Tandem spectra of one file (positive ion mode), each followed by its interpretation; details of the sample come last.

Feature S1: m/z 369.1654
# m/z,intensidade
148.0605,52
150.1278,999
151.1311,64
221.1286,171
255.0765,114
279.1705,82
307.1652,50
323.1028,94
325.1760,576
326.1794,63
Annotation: Composition C17H25N2O7+; not identified further. Another ion of the same compound would help confirm this. Estimated probability 0.95. It comes off at 4.4 min.

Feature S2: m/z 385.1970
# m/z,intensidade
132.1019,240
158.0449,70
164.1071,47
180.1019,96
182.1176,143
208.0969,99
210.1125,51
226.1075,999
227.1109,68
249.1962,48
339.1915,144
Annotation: Peaks explained: 226.1075 C11H16NO4+, 132.1019 C6H14NO2+. Ion C18H29N2O7+, likely [M+H]+ of C18H28N2O7; structure open. Class: Carboxylic acids and derivatives. Estimated probability 0.86. It comes off at 4.7 min.

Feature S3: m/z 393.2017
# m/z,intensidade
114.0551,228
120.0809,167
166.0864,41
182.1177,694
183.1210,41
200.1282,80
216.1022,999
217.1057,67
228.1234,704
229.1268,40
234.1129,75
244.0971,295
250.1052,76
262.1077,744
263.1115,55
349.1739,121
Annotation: Ion C20H29N2O6+, likely [M+H]+ of C20H28N2O6; structure open. Class: Carboxylic acids and derivatives. Estimated probability 0.99. It comes off at 4.3 min.

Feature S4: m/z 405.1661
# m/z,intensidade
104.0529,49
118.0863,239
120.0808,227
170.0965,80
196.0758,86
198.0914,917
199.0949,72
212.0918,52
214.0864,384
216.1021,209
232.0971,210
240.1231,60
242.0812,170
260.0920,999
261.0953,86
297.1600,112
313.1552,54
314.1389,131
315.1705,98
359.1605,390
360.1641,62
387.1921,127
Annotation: Peaks explained: 359.1605 C19H23N2O5+, 260.0920 C14H14NO4+, 214.0864 C13H12NO2+, 198.0914 C13H12NO+. Ion C20H25N2O7+, likely [M+H]+ of C20H24N2O7; structure open. Class: Carboxylic acids and derivatives. Estimated probability 0.97. It comes off at 4.5 min.

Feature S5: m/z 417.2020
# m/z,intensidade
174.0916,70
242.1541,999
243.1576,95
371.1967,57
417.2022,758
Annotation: Fragments: 371.1967 C21H27N2O4+, 242.1541 C16H20NO+, 174.0916 C11H12NO+. Ion formula probably C22H29N2O6+. Class: Carboxylic acids and derivatives. Estimated probability 0.90. It comes off at 5.0 min.

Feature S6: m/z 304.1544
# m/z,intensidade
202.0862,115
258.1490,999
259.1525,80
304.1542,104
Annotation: Peaks explained: 258.1490 C16H20NO2+, 202.0862 C12H12NO2+. Ion C17H22NO4+, likely [M+H]+ of C17H21NO4; structure open. Estimated probability 0.99. It comes off at 4.7 min.

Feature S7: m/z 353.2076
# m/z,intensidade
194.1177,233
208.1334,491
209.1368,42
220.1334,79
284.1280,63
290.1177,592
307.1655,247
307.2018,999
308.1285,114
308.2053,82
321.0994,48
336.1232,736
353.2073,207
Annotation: Peaks explained: 307.2018 C17H27N2O3+, 208.1334 C12H18NO2+. Ion C18H29N2O5+, likely [M+H]+ of C18H28N2O5; structure open. Class: Carboxylic acids and derivatives. Estimated probability 0.93. It comes off at 4.4 min.

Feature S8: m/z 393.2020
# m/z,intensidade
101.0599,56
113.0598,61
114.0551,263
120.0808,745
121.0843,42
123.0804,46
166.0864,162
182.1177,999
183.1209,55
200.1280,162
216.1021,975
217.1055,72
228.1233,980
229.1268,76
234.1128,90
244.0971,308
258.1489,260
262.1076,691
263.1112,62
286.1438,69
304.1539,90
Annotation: Fragments: 228.1233 C11H18NO4+, 216.1021 C13H14NO2+, 182.1177 C10H16NO2+. Ion C20H29N2O6+, likely [M+H]+ of C20H28N2O6; structure open. Class: Carboxylic acids and derivatives. Estimated probability 0.98. It comes off at 4.6 min.

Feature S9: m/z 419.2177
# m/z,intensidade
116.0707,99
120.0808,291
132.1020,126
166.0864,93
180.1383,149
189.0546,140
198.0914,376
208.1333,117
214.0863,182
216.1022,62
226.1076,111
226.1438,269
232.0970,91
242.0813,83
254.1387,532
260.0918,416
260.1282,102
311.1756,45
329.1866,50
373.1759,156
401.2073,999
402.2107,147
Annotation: Fragments: 401.2073 C22H29N2O5+, 260.0918 C14H14NO4+, 254.1387 C13H20NO4+. Ion C22H31N2O6+, likely [M+H]+ of C22H30N2O6; structure open. Estimated probability 0.86. It comes off at 4.9 min.

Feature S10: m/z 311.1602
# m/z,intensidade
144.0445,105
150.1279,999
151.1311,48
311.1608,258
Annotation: Peaks explained: 150.1279 C10H16N+, 144.0445 C9H6NO+. Ion formula probably C15H23N2O5+. Possibly formed in the source. Estimated probability 0.83. It comes off at 4.4 min.

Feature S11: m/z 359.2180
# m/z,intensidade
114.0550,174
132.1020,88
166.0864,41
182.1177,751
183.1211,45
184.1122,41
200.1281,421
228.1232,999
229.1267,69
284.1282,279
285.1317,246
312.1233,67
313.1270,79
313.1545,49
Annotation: Fragments: 228.1232 C11H18NO4+, 200.1281 C10H18NO3+, 182.1177 C10H16NO2+, 114.0550 C5H8NO2+. Ion C17H31N2O6+, likely [M+H]+ of C17H30N2O6; structure open. Class: Carboxylic acids and derivatives. Estimated probability 0.94. It comes off at 4.4 min.

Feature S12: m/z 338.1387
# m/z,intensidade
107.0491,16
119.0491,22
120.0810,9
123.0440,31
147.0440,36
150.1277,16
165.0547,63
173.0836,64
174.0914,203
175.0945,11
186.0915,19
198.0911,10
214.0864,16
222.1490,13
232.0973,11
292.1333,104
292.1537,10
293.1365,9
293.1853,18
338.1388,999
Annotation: Fragment formulas: 292.1333 C19H18NO2+, 174.0914 C11H12NO+. Ion formula probably C20H20NO4+. Estimated probability 0.84. It comes off at 4.7 min.

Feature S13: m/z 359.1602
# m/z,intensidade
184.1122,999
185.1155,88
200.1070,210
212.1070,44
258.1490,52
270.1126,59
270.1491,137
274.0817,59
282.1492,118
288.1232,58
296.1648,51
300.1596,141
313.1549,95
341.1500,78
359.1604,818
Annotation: Main product ions: 300.1596 C18H22NO3+, 200.1070 C13H14NO+, 184.1122 C13H14N+. Composition C19H23N2O5+; not identified further. Estimated probability 0.98. It comes off at 5.0 min.

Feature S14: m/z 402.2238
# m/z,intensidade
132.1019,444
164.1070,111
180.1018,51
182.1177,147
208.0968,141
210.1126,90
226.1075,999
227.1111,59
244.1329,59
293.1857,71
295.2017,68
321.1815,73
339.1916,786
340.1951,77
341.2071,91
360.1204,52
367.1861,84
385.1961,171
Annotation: Peaks explained: 385.1961 C18H29N2O7+, 339.1916 C17H27N2O5+, 226.1075 C11H16NO4+, 132.1019 C6H14NO2+. Composition C18H32N3O7+; not identified further. Class: Carboxylic acids and derivatives. Estimated probability 0.99. It comes off at 4.8 min.

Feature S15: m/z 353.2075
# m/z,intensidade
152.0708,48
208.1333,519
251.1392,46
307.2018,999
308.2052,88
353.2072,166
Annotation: Main product ions: 307.2018 C17H27N2O3+, 208.1333 C12H18NO2+. Ion C18H29N2O5+, likely [M+H]+ of C18H28N2O5; structure open. Class: Carboxylic acids and derivatives. Estimated probability 0.93. It comes off at 5.0 min.

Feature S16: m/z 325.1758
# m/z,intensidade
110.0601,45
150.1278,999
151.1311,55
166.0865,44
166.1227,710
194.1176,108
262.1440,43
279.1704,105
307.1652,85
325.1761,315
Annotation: Fragment formulas: 279.1704 C15H23N2O3+, 194.1176 C11H16NO2+, 166.1227 C10H16NO+, 150.1278 C10H16N+. Composition C16H25N2O5+; not identified further. Class: Carboxylic acids and derivatives. Estimated probability 0.97. It comes off at 4.8 min.

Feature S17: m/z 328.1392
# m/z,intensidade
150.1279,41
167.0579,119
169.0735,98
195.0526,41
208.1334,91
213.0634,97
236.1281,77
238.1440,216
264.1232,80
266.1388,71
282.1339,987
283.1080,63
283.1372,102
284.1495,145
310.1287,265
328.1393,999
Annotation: Fragments: 310.1287 C15H20NO6+, 284.1495 C14H22NO5+, 282.1339 C14H20NO5+, 238.1440 C13H20NO3+. Ion C15H22NO7+, likely [M+H]+ of C15H21NO7; structure open. Class: Carboxylic acids and derivatives. Estimated probability 0.96. It comes off at 4.4 min.

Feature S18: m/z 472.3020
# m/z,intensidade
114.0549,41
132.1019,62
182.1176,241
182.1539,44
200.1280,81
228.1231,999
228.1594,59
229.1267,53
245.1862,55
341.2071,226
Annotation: Main product ions: 341.2071 C17H29N2O5+, 228.1231 C11H18NO4+, 200.1280 C10H18NO3+, 182.1176 C10H16NO2+. Ion C23H42N3O7+, likely [M+H]+ of C23H41N3O7; structure open. Class: Carboxylic acids and derivatives. Estimated probability 0.95. It comes off at 4.7 min.

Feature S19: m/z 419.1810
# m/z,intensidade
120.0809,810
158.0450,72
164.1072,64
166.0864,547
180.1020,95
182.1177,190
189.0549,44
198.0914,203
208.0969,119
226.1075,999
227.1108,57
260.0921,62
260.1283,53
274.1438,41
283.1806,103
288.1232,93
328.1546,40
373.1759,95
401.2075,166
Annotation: Ion C21H27N2O7+, likely [M+H]+ of C21H26N2O7; structure open. Class: Carboxylic acids and derivatives. Estimated probability 0.85. It comes off at 4.8 min.

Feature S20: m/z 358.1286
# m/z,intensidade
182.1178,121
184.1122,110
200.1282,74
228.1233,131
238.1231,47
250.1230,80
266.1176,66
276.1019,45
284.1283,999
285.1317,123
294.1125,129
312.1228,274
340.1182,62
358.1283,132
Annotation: Fragment formulas: 312.1228 C18H18NO4+, 284.1283 C17H18NO3+. Ion C19H20NO6+, likely [M+H]+ of C19H19NO6; structure open. Estimated probability 0.96. It comes off at 4.4 min.

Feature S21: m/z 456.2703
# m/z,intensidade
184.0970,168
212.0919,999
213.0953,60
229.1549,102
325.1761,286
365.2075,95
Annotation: Fragment formulas: 365.2075 C19H29N2O5+, 325.1761 C16H25N2O5+, 229.1549 C11H21N2O3+, 212.0919 C10H14NO4+, 184.0970 C9H14NO3+. Ion C22H38N3O7+, likely [M+H]+ of C22H37N3O7; structure open. Estimated probability 0.92. It comes off at 4.4 min.

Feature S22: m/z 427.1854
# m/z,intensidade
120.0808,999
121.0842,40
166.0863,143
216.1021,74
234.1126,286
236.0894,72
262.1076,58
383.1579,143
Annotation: Fragments: 262.1076 C14H16NO4+, 234.1126 C13H16NO3+, 216.1021 C13H14NO2+, 166.0863 C9H12NO2+. Ion C23H27N2O6+, likely [M+H]+ of C23H26N2O6; structure open. Class: Carboxylic acids and derivatives. Estimated probability 0.99. It comes off at 4.6 min.

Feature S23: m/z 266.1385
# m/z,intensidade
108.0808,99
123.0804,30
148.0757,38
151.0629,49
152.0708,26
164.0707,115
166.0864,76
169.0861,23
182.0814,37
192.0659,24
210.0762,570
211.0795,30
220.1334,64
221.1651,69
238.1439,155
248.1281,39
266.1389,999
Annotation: Fragment formulas: 238.1439 C13H20NO3+, 210.0762 C10H12NO4+, 164.0707 C9H10NO2+, 108.0808 C7H10N+. Composition C14H20NO4+; not identified further. Estimated probability 0.99. It comes off at 4.6 min.

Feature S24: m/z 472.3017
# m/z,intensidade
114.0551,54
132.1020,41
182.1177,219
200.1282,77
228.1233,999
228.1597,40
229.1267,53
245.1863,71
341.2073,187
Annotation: Peaks explained: 228.1233 C11H18NO4+, 182.1177 C10H16NO2+. Ion C23H42N3O7+, likely [M+H]+ of C23H41N3O7; structure open. Class: Carboxylic acids and derivatives. Estimated probability 0.95. It comes off at 5.0 min.

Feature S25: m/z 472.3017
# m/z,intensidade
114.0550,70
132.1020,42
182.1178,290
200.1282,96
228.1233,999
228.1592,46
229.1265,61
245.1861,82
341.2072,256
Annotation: Fragments: 341.2072 C17H29N2O5+, 228.1233 C11H18NO4+, 200.1282 C10H18NO3+, 182.1178 C10H16NO2+. Ion C23H42N3O7+, likely [M+H]+ of C23H41N3O7; structure open. Class: Carboxylic acids and derivatives. Estimated probability 0.95. It comes off at 4.9 min.

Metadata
Sample origin: Bacillus sp. YR335
MS platform: Q Exactive
This injection: extract: methanol-water (1:1); strain: Bacillus sp. YR335; method: C18 reverse phase, positive mode, Q Exactive; material: culture supernatant; medium: R2A
Dataset: Populus trees 153 microbial isolates
